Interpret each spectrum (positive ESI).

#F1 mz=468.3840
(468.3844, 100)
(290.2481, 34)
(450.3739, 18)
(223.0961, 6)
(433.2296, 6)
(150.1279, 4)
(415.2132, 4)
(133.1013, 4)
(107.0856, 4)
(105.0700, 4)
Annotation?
Best ion formula, uncertain: C31H50NO2+. Confidence 0.75. Eluted at 446 s.
Peak formulas, by exact mass: 105.0700: C8H9+; 107.0856: C8H11+; 133.1013: C10H13+; 150.1279: C10H16N+; 290.2481: C19H32NO+ (loss of C12H18O); 450.3739: C31H48NO+ (loss of H2O); 468.3844: precursor

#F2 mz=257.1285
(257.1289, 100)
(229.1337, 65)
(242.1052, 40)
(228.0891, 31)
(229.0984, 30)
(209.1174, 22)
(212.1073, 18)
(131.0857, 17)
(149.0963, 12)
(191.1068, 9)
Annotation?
Composition C15H17N2O2+; not identified further. Confidence 1.00. Eluted at 428 s.
Peak formulas, by exact mass: 131.0857: C10H11+ (loss of C5H6N2O2); 149.0963: C10H13O+ (loss of C5H4N2O); 191.1068: C12H15O2+ (loss of C3H2N2); 212.1073: C14H14NO+ (loss of CH3NO); 228.0891: C13H12N2O2+•; 229.1337: C14H17N2O+ (loss of CO); 242.1052: C14H14N2O2+•; 257.1289: precursor

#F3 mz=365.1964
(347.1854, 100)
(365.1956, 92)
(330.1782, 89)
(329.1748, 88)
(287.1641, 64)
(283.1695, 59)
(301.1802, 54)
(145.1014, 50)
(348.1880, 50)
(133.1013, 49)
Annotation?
Composition C20H29O6+; not identified further. Confidence 1.00. Eluted at 428 s.
Peak formulas, by exact mass: 133.1013: C10H13+; 145.1014: C11H13+; 283.1695: C19H23O2+ (loss of CH6O4); 287.1641: C18H23O3+ (loss of C2H6O3); 301.1802: C19H25O3+ (loss of CH2O2 + H2O); 329.1748: C20H25O4+ (loss of 2 H2O); 347.1854: C20H27O5+ (loss of H2O); 365.1956: precursor

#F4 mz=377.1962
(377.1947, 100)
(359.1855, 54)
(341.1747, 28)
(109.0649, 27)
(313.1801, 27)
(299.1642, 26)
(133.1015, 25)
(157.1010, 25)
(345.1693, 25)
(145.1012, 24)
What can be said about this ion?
Ion C21H29O6+, likely [M+H]+ of C21H28O6; structure open. Confidence 0.88. Eluted at 459 s.
Peak formulas, by exact mass: 109.0649: C7H9O+; 133.1015: C10H13+; 145.1012: C11H13+; 157.1010: C12H13+; 299.1642: C19H23O3+ (loss of C2H6O3); 313.1801: C20H25O3+ (loss of CH2O2 + H2O); 341.1747: C21H25O4+ (loss of 2 H2O); 345.1693: C20H25O5+ (loss of CH4O); 359.1855: C21H27O5+ (loss of H2O); 377.1947: precursor

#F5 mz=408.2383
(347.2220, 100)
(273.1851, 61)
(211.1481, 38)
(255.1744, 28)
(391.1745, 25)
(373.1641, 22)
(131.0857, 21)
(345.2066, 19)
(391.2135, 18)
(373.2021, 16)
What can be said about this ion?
Ion C22H34NO6+, likely [M+NH4]+ of C22H30O6; structure open. Confidence 0.98. Eluted at 434 s.
Peak formulas, by exact mass: 131.0857: C10H11+; 211.1481: C16H19+ (loss of C6H15NO6); 255.1744: C18H23O+ (loss of C4H11NO5); 273.1851: C18H25O2+ (loss of C4H9NO4); 345.2066: C21H29O4+ (loss of CH5NO2); 347.2220: C21H31O4+ (loss of CH3NO2); 373.2021: C22H29O5+ (loss of H2O + NH3)

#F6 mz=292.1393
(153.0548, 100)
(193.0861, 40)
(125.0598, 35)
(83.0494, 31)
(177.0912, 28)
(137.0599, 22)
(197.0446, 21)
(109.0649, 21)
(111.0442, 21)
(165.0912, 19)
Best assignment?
Ion C12H22NO7+, likely [M+NH4]+ of C12H18O7; structure open. Confidence 0.99. Eluted at 417 s.
Peak formulas, by exact mass: 83.0494: C5H7O+; 109.0649: C7H9O+ (loss of C5H13NO6); 111.0442: C6H7O2+ (loss of C6H15NO5); 125.0598: C7H9O2+ (loss of C5H13NO5); 137.0599: C8H9O2+ (loss of C4H13NO5); 153.0548: C8H9O3+ (loss of C4H13NO4); 165.0912: C10H13O2+ (loss of C2H9NO5); 177.0912: C11H13O2+ (loss of CH9NO5); 193.0861: C11H13O3+ (loss of CH9NO4); 197.0446: C9H9O5+ (loss of C3H13NO2)

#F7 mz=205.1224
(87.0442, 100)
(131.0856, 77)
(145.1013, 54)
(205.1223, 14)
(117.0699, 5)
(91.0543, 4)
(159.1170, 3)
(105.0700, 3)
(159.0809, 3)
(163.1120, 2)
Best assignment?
Composition C13H17O2+; not identified further. Confidence 1.00. Eluted at 435 s.
Peak formulas, by exact mass: 87.0442: C4H7O2+ (loss of C9H10); 117.0699: C9H9+ (loss of C4H8O2); 131.0856: C10H11+ (loss of C3H6O2); 145.1013: C11H13+ (loss of C2H4O2); 205.1223: precursor

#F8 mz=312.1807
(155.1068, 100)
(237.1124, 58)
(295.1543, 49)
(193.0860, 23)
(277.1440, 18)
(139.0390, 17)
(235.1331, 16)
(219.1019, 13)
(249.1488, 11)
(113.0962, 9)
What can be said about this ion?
Ion C16H26NO5+, likely [M+NH4]+ of C16H22O5; structure open. Confidence 0.99. Eluted at 444 s.
Peak formulas, by exact mass: 113.0962: C7H13O+ (loss of C9H13NO4); 139.0390: C7H7O3+ (loss of C9H19NO2); 155.1068: C9H15O2+ (loss of C7H11NO3); 193.0860: C11H13O3+ (loss of C5H13NO2); 219.1019: C13H15O3+ (loss of C3H11NO2); 235.1331: C14H19O3+ (loss of C2H7NO2); 237.1124: C13H17O4+ (loss of C3H9NO); 249.1488: C15H21O3+ (loss of CH5NO2); 277.1440: C16H21O4+ (loss of H2O + NH3); 295.1543: C16H23O5+ (loss of NH3)

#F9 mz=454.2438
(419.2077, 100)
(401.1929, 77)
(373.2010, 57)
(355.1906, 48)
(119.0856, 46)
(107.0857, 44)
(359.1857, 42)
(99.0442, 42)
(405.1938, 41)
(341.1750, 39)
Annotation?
Ion C23H36NO8+, likely [M+NH4]+ of C23H32O8; structure open. Confidence 0.92. Eluted at 447 s.
Peak formulas, by exact mass: 99.0442: C5H7O2+; 107.0857: C8H11+; 119.0856: C9H11+; 341.1750: C21H25O4+ (loss of C2H11NO4); 355.1906: C22H27O4+ (loss of CH9NO4); 359.1857: C21H27O5+ (loss of C2H9NO3); 373.2010: C22H29O5+ (loss of CH7NO3); 419.2077: C23H31O7+ (loss of H2O + NH3)

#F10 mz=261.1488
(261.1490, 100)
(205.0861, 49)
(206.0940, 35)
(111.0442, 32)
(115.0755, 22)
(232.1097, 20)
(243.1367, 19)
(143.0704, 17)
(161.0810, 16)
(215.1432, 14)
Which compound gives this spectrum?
Composition C16H21O3+; not identified further. Confidence 0.97. Eluted at 423 s.
Peak formulas, by exact mass: 111.0442: C6H7O2+ (loss of C10H14O); 115.0755: C6H11O2+ (loss of C10H10O); 143.0704: C7H11O3+ (loss of C9H10); 205.0861: C12H13O3+ (loss of C4H8); 206.0940: C12H14O3+•; 215.1432: C15H19O+ (loss of CH2O2); 232.1097: C14H16O3+•; 261.1490: precursor

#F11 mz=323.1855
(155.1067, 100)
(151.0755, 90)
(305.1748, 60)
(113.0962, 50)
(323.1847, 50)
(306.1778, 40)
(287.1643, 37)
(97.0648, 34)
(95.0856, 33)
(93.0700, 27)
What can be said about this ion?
Composition C18H27O5+; not identified further. Confidence 1.00. Eluted at 454 s.
Peak formulas, by exact mass: 93.0700: C7H9+; 95.0856: C7H11+; 97.0648: C6H9O+; 113.0962: C7H13O+; 151.0755: C9H11O2+ (loss of C9H16O3); 155.1067: C9H15O2+ (loss of C9H12O3); 287.1643: C18H23O3+ (loss of 2 H2O); 305.1748: C18H25O4+ (loss of H2O); 323.1847: precursor

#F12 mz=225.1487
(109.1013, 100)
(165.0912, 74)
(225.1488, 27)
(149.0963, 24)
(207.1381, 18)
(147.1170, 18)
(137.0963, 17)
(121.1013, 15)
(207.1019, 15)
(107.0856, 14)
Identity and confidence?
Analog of 7-methylidene-10-oxo-4-propan-2-ylundec-5-enoic acid (C=C(C=CC(CCC(=O)O)C(C)C)CCC(C)=O); mass difference -28.0313, -C2H4. Formula C13H20O3, [M+H]+. Treat the relationship as a lead only. Eluted at 418 s.
Peak formulas, by exact mass: 107.0856: C8H11+ (loss of C5H10O3); 109.1013: C8H13+ (loss of C5H8O3); 121.1013: C9H13+ (loss of C4H8O3); 137.0963: C9H13O+ (loss of C4H8O2); 147.1170: C11H15+ (loss of C2H6O3); 149.0963: C10H13O+ (loss of C3H8O2); 165.0912: C10H13O2+ (loss of C3H8O); 207.1381: C13H19O2+ (loss of H2O); 225.1488: precursor

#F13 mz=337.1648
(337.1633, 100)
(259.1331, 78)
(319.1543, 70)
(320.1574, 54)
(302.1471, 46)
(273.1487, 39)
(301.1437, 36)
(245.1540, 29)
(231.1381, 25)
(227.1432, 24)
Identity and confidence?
Ion C18H25O6+, likely [M+H]+ of C18H24O6; structure open. Confidence 0.94. Eluted at 413 s.
Peak formulas, by exact mass: 227.1432: C16H19O+ (loss of C2H6O5); 231.1381: C15H19O2+ (loss of C3H6O4); 245.1540: C16H21O2+ (loss of C2H4O4); 259.1331: C16H19O3+ (loss of C2H6O3); 273.1487: C17H21O3+ (loss of CH2O2 + H2O); 301.1437: C18H21O4+ (loss of 2 H2O); 319.1543: C18H23O5+ (loss of H2O); 337.1633: precursor

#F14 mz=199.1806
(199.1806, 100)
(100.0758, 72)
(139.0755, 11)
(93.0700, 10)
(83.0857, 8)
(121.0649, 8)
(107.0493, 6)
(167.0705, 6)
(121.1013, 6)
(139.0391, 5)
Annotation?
Ion C11H23N2O+, likely [M+H]+ of C11H22N2O; structure open. Confidence 0.95. Eluted at 446 s.
Peak formulas, by exact mass: 83.0857: C6H11+ (loss of C5H12N2O); 93.0700: C7H9+ (loss of C4H14N2O); 100.0758: C5H10NO+ (loss of C6H13N); 107.0493: C7H7O+ (loss of C4H16N2); 121.1013: C9H13+ (loss of C2H10N2O); 199.1806: precursor

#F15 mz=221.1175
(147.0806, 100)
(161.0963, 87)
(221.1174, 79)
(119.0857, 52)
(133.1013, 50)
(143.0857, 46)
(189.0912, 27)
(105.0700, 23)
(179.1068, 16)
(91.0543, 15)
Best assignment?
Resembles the [M+H]+ spectrum of Methyl jasmonate (CCC=CCC1C(=O)CCC1CC(=O)OC, m/z 225.1485); the precursor differs by -H4. Likely C13H16O3, observed as [M+H]+. The link is tentative. Eluted at 443 s.
Peak formulas, by exact mass: 91.0543: C7H7+ (loss of C6H10O3); 105.0700: C8H9+ (loss of C5H8O3); 119.0857: C9H11+ (loss of C4H6O3); 133.1013: C10H13+ (loss of C3H4O3); 143.0857: C11H11+ (loss of C2H6O3); 147.0806: C10H11O+ (loss of C3H6O2); 161.0963: C11H13O+ (loss of C2H4O2); 189.0912: C12H13O2+ (loss of CH4O); 221.1174: precursor

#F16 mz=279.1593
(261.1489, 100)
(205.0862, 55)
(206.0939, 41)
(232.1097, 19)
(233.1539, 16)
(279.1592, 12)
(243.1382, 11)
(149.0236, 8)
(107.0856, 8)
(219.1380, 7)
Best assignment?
Composition C16H23O4+; not identified further. Confidence 1.00. Eluted at 423 s.
Peak formulas, by exact mass: 107.0856: C8H11+ (loss of C8H12O4); 149.0236: C8H5O3+ (loss of C8H18O); 205.0862: C12H13O3+ (loss of C4H10O); 206.0939: C12H14O3+•; 219.1380: C14H19O2+ (loss of C2H4O2); 232.1097: C14H16O3+•; 233.1539: C15H21O2+ (loss of CH2O2); 243.1382: C16H19O2+ (loss of 2 H2O); 261.1489: C16H21O3+ (loss of H2O); 279.1592: precursor

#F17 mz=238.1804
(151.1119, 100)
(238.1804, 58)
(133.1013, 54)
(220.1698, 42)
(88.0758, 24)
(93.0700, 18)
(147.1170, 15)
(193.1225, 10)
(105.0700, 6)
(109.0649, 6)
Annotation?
Ion C14H24NO2+, likely [M+H]+ of C14H23NO2; structure open. Confidence 0.86. Eluted at 421 s.
Peak formulas, by exact mass: 88.0758: C4H10NO+ (loss of C10H14O); 93.0700: C7H9+ (loss of C7H15NO2); 105.0700: C8H9+ (loss of C6H15NO2); 109.0649: C7H9O+ (loss of C7H15NO); 133.1013: C10H13+ (loss of C4H11NO2); 147.1170: C11H15+ (loss of C3H9NO2); 151.1119: C10H15O+ (loss of C4H9NO); 193.1225: C12H17O2+ (loss of C2H7N); 220.1698: C14H22NO+ (loss of H2O); 238.1804: precursor

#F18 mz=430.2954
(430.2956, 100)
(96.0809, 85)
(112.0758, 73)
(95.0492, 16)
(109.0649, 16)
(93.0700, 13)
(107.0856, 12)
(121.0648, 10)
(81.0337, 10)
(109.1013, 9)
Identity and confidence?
Composition C26H40NO4+; not identified further. Confidence 1.00. Eluted at 459 s.
Peak formulas, by exact mass: 81.0337: C5H5O+; 93.0700: C7H9+; 95.0492: C6H7O+; 96.0809: C6H10N+; 107.0856: C8H11+; 109.0649: C7H9O+; 109.1013: C8H13+; 112.0758: C6H10NO+; 121.0648: C8H9O+; 430.2956: precursor

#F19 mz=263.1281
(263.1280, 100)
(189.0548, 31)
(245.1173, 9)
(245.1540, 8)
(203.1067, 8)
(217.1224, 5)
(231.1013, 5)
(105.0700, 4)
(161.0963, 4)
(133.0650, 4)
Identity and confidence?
Composition C15H19O4+; not identified further. Confidence 1.00. Eluted at 429 s.
Peak formulas, by exact mass: 105.0700: C8H9+ (loss of C7H10O4); 133.0650: C9H9O+ (loss of C6H10O3); 161.0963: C11H13O+ (loss of C4H6O3); 189.0548: C11H9O3+ (loss of C4H10O); 203.1067: C13H15O2+ (loss of C2H4O2); 217.1224: C14H17O2+ (loss of CH2O2); 231.1013: C14H15O3+ (loss of CH4O); 245.1173: C15H17O3+ (loss of H2O); 263.1280: precursor

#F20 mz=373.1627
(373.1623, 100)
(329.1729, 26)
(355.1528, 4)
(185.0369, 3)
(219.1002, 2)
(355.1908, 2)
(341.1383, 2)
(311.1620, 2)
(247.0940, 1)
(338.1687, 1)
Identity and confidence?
Ion C19H26NaO6+, likely [M+Na]+ of C19H26O6; structure open. Confidence 0.97. Eluted at 417 s.
Peak formulas, by exact mass: 219.1002: C11H16NaO3+ (loss of C8H10O3); 247.0940: C12H16NaO4+ (loss of C7H10O2); 311.1620: C18H24NaO3+ (loss of CH2O3); 329.1729: C18H26NaO4+ (loss of CO2); 355.1528: C19H24NaO5+ (loss of H2O); 373.1623: precursor

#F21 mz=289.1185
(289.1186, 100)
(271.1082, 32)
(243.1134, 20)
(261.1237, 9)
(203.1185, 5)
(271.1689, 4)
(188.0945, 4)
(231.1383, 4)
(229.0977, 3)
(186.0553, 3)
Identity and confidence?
Ion C15H17N2O4+, likely [M+H]+ of C15H16N2O4; structure open. Confidence 0.98. Eluted at 449 s.
Peak formulas, by exact mass: 186.0553: C11H8NO2+ (loss of C4H9NO2); 188.0945: C11H12N2O+•; 203.1185: C12H15N2O+ (loss of C3H2O3); 229.0977: C13H13N2O2+ (loss of C2H4O2); 243.1134: C14H15N2O2+ (loss of CH2O2); 261.1237: C14H17N2O3+ (loss of CO); 271.1082: C15H15N2O3+ (loss of H2O); 289.1186: precursor

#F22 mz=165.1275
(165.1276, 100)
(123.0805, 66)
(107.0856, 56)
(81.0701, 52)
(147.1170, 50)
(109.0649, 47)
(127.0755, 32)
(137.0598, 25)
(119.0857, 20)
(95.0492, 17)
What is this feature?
Composition C11H17O+; not identified further. Confidence 1.00. Eluted at 418 s.
Chance of each structure for C11H16O [M+H]+: Jasmone, CCC=CCC1=C(C)CCC1=O: 0.16; other: 0.84
Peak formulas, by exact mass: 81.0701: C6H9+ (loss of C5H8O); 95.0492: C6H7O+ (loss of C5H10); 107.0856: C8H11+ (loss of C3H6O); 109.0649: C7H9O+ (loss of C4H8); 119.0857: C9H11+ (loss of C2H6O); 123.0805: C8H11O+ (loss of C3H6); 147.1170: C11H15+ (loss of H2O); 165.1276: precursor

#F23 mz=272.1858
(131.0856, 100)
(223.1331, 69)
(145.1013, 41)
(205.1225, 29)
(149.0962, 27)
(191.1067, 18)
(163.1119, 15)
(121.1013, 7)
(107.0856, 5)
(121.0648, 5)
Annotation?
Ion C14H26NO4+, likely [M+NH4]+ of C14H22O4; structure open. Confidence 0.99. Eluted at 433 s.
Chance of each structure for C14H22O4 [M+NH4]+: COC(=O)CC1CCC(=O)C1CC=CC(C)OC: 0.10; other: 0.90
Peak formulas, by exact mass: 107.0856: C8H11+ (loss of C6H15NO4); 121.0648: C8H9O+ (loss of C6H17NO3); 121.1013: C9H13+ (loss of C5H13NO4); 131.0856: C10H11+ (loss of C4H15NO4); 145.1013: C11H13+ (loss of C3H13NO4); 149.0962: C10H13O+ (loss of C4H13NO3); 163.1119: C11H15O+ (loss of C3H11NO3); 191.1067: C12H15O2+ (loss of C2H11NO2); 205.1225: C13H17O2+ (loss of CH9NO2); 223.1331: C13H19O3+ (loss of CH7NO)

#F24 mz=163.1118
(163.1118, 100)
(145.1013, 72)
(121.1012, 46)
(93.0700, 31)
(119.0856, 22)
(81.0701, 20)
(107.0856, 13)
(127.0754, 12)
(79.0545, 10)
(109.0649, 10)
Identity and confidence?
Composition C11H15O+; not identified further. Possibly formed in the source. Confidence 1.00. Eluted at 459 s.
Peak formulas, by exact mass: 79.0545: C6H7+ (loss of C5H8O); 81.0701: C6H9+ (loss of C5H6O); 93.0700: C7H9+ (loss of C4H6O); 107.0856: C8H11+ (loss of C3H4O); 109.0649: C7H9O+ (loss of C4H6); 119.0856: C9H11+ (loss of C2H4O); 121.1012: C9H13+ (loss of C2H2O); 145.1013: C11H13+ (loss of H2O); 163.1118: precursor

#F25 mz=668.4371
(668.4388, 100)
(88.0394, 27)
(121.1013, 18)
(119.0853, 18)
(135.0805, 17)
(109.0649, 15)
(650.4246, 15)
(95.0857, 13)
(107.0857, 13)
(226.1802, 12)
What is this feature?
Composition C36H62NO10+; not identified further. Confidence 1.00. Eluted at 432 s.
Peak formulas, by exact mass: 88.0394: C3H6NO2+; 95.0857: C7H11+; 107.0857: C8H11+; 109.0649: C7H9O+; 119.0853: C9H11+; 121.1013: C9H13+; 135.0805: C9H11O+; 226.1802: C13H24NO2+; 668.4388: precursor

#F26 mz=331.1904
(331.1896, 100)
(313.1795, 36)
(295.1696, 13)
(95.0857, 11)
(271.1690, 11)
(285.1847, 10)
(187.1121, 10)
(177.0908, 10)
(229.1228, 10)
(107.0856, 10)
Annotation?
Composition C20H27O4+; not identified further. Confidence 1.00. Eluted at 455 s.
Peak formulas, by exact mass: 95.0857: C7H11+; 107.0856: C8H11+; 177.0908: C11H13O2+ (loss of C9H14O2); 187.1121: C13H15O+ (loss of C7H12O3); 229.1228: C15H17O2+ (loss of C5H10O2); 271.1690: C18H23O2+ (loss of C2H4O2); 285.1847: C19H25O2+ (loss of CH2O2); 295.1696: C20H23O2+ (loss of 2 H2O); 313.1795: C20H25O3+ (loss of H2O); 331.1896: precursor

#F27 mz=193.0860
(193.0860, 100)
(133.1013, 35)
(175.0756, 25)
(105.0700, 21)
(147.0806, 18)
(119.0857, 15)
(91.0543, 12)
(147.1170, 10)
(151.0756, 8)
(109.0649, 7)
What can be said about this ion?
Ion C11H13O3+, likely [M+H]+ of C11H12O3; structure open. Confidence 0.80. Eluted at 452 s.
Peak formulas, by exact mass: 91.0543: C7H7+ (loss of C4H6O3); 105.0700: C8H9+ (loss of C3H4O3); 109.0649: C7H9O+ (loss of C4H4O2); 119.0857: C9H11+ (loss of C2H2O3); 147.0806: C10H11O+ (loss of CH2O2); 151.0756: C9H11O2+ (loss of C2H2O); 175.0756: C11H11O2+ (loss of H2O); 193.0860: precursor

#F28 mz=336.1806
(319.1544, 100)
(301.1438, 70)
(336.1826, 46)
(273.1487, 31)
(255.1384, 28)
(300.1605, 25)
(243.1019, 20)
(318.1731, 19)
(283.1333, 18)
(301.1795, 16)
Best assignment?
Composition C18H26NO5+; not identified further. Confidence 1.00. Eluted at 414 s.
Peak formulas, by exact mass: 243.1019: C15H15O3+ (loss of C3H11NO2); 255.1384: C17H19O2+ (loss of CH7NO3); 273.1487: C17H21O3+ (loss of CH5NO2); 283.1333: C18H19O3+ (loss of 2 H2O + NH3); 300.1605: C18H22NO3+ (loss of 2 H2O); 301.1438: C18H21O4+ (loss of H2O + NH3); 319.1544: C18H23O5+ (loss of NH3); 336.1826: precursor

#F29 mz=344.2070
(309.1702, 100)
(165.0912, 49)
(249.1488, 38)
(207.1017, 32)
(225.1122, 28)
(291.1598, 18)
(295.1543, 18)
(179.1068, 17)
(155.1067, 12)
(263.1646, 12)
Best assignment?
Ion C17H30NO6+, likely [M+NH4]+ of C17H26O6; structure open. Confidence 0.92. Eluted at 455 s.
Peak formulas, by exact mass: 155.1067: C9H15O2+ (loss of C8H15NO4); 165.0912: C10H13O2+ (loss of C7H17NO4); 179.1068: C11H15O2+ (loss of C6H15NO4); 225.1122: C12H17O4+ (loss of C5H13NO2); 249.1488: C15H21O3+ (loss of C2H9NO3); 263.1646: C16H23O3+ (loss of CH7NO3); 291.1598: C17H23O4+ (loss of 2 H2O + NH3); 295.1543: C16H23O5+ (loss of CH7NO); 309.1702: C17H25O5+ (loss of H2O + NH3)

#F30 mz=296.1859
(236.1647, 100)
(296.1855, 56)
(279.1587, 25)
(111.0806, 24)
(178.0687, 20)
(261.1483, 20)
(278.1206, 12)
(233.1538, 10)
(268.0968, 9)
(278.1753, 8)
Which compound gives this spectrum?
Composition C16H26NO4+; not identified further. Confidence 1.00. Eluted at 423 s.
Peak formulas, by exact mass: 111.0806: C7H11O+ (loss of C9H15NO3); 233.1538: C15H21O2+ (loss of CH5NO2); 236.1647: C14H22NO2+ (loss of C2H4O2); 261.1483: C16H21O3+ (loss of H2O + NH3); 278.1753: C16H24NO3+ (loss of H2O); 279.1587: C16H23O4+ (loss of NH3); 296.1855: precursor

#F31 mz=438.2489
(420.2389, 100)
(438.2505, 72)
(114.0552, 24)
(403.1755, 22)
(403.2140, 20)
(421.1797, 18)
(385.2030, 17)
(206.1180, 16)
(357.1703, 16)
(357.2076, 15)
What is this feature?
Composition C23H36NO7+; not identified further. Confidence 0.96. Eluted at 445 s.
Peak formulas, by exact mass: 206.1180: C12H16NO2+; 357.1703: C21H25O5+ (loss of C2H11NO2); 420.2389: C23H34NO6+ (loss of H2O); 438.2505: precursor

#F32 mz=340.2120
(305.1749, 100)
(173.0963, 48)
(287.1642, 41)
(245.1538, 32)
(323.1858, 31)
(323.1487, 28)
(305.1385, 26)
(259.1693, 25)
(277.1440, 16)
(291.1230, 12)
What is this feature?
Ion C18H30NO5+, likely [M+NH4]+ of C18H26O5; structure open. Confidence 0.98. Eluted at 432 s.
Peak formulas, by exact mass: 173.0963: C12H13O+ (loss of C6H17NO4); 245.1538: C16H21O2+ (loss of C2H9NO3); 259.1693: C17H23O2+ (loss of CH7NO3); 277.1440: C16H21O4+ (loss of C2H9NO); 287.1642: C18H23O3+ (loss of 2 H2O + NH3); 305.1749: C18H25O4+ (loss of H2O + NH3); 323.1858: C18H27O5+ (loss of NH3)

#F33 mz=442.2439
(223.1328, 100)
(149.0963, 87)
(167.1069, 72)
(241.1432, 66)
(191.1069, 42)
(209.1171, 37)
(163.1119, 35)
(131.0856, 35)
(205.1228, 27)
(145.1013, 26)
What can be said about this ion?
Ion C22H36NO8+, likely [M+NH4]+ of C22H32O8; structure open. Confidence 0.97. Eluted at 441 s.
Peak formulas, by exact mass: 131.0856: C10H11+; 145.1013: C11H13+; 149.0963: C10H13O+; 163.1119: C11H15O+; 167.1069: C10H15O2+; 191.1069: C12H15O2+; 205.1228: C13H17O2+; 209.1171: C12H17O3+; 223.1328: C13H19O3+; 241.1432: C13H21O4+

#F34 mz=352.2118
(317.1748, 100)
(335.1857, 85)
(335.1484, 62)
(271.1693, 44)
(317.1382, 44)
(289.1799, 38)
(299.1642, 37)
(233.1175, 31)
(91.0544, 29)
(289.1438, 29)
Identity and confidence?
Ion C19H30NO5+, likely [M+NH4]+ of C19H26O5; structure open. Confidence 0.95. Eluted at 439 s.
Peak formulas, by exact mass: 91.0544: C7H7+; 233.1175: C14H17O3+ (loss of C5H13NO2); 271.1693: C18H23O2+ (loss of CH7NO3); 289.1438: C17H21O4+ (loss of C2H9NO); 289.1799: C18H25O3+ (loss of CH5NO2); 299.1642: C19H23O3+ (loss of 2 H2O + NH3); 317.1748: C19H25O4+ (loss of H2O + NH3); 335.1857: C19H27O5+ (loss of NH3)

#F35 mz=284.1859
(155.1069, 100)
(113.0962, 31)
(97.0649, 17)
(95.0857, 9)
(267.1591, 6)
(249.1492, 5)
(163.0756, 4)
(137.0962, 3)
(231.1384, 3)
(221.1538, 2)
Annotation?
Composition C15H26NO4+; not identified further. Confidence 1.00. Eluted at 447 s.
Peak formulas, by exact mass: 95.0857: C7H11+ (loss of C8H15NO4); 97.0649: C6H9O+ (loss of C9H17NO3); 113.0962: C7H13O+ (loss of C8H13NO3); 155.1069: C9H15O2+ (loss of C6H11NO2); 249.1492: C15H21O3+ (loss of H2O + NH3); 267.1591: C15H23O4+ (loss of NH3)

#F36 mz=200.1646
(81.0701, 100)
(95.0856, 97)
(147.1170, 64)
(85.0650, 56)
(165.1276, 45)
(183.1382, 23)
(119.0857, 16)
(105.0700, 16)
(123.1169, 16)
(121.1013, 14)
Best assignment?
Composition C11H22NO2+; not identified further. Confidence 0.96. Eluted at 452 s.
Peak formulas, by exact mass: 81.0701: C6H9+ (loss of C5H13NO2); 85.0650: C5H9O+ (loss of C6H13NO); 95.0856: C7H11+ (loss of C4H11NO2); 105.0700: C8H9+ (loss of C3H13NO2); 119.0857: C9H11+ (loss of C2H11NO2); 121.1013: C9H13+ (loss of C2H9NO2); 123.1169: C9H15+ (loss of C2H7NO2); 147.1170: C11H15+ (loss of 2 H2O + NH3); 165.1276: C11H17O+ (loss of H2O + NH3); 183.1382: C11H19O2+ (loss of NH3)

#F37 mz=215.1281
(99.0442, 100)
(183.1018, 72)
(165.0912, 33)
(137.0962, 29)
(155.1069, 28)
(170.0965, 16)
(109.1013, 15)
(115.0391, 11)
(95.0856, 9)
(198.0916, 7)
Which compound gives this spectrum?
Composition C11H19O4+; not identified further. Confidence 1.00. Eluted at 410 s.
Peak formulas, by exact mass: 95.0856: C7H11+ (loss of C4H8O4); 99.0442: C5H7O2+ (loss of C6H12O2); 109.1013: C8H13+ (loss of C3H6O4); 115.0391: C5H7O3+ (loss of C6H12O); 137.0962: C9H13O+ (loss of C2H6O3); 155.1069: C9H15O2+ (loss of C2H4O2); 165.0912: C10H13O2+ (loss of CH6O2); 183.1018: C10H15O3+ (loss of CH4O)

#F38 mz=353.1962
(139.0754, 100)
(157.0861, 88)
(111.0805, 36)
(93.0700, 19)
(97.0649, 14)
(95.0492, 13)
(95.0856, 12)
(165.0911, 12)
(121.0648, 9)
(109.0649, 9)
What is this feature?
Ion C19H29O6+, likely [M+H]+ of C19H28O6; structure open. Confidence 0.95. Eluted at 409 s.
Peak formulas, by exact mass: 93.0700: C7H9+; 95.0492: C6H7O+; 95.0856: C7H11+; 97.0649: C6H9O+; 109.0649: C7H9O+; 111.0805: C7H11O+; 121.0648: C8H9O+; 139.0754: C8H11O2+; 157.0861: C8H13O3+ (loss of C11H16O3); 165.0911: C10H13O2+ (loss of C9H16O4)

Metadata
Source given for the study: Ocean Environmental Samples
MS platform: Q Exactive
Setting: ocean, CCE P2107 cruise
Method: Q Exactive
Dataset: 220420 CCEP2107JA EnvMetabOrbi
Keywords: Ocean
Accession: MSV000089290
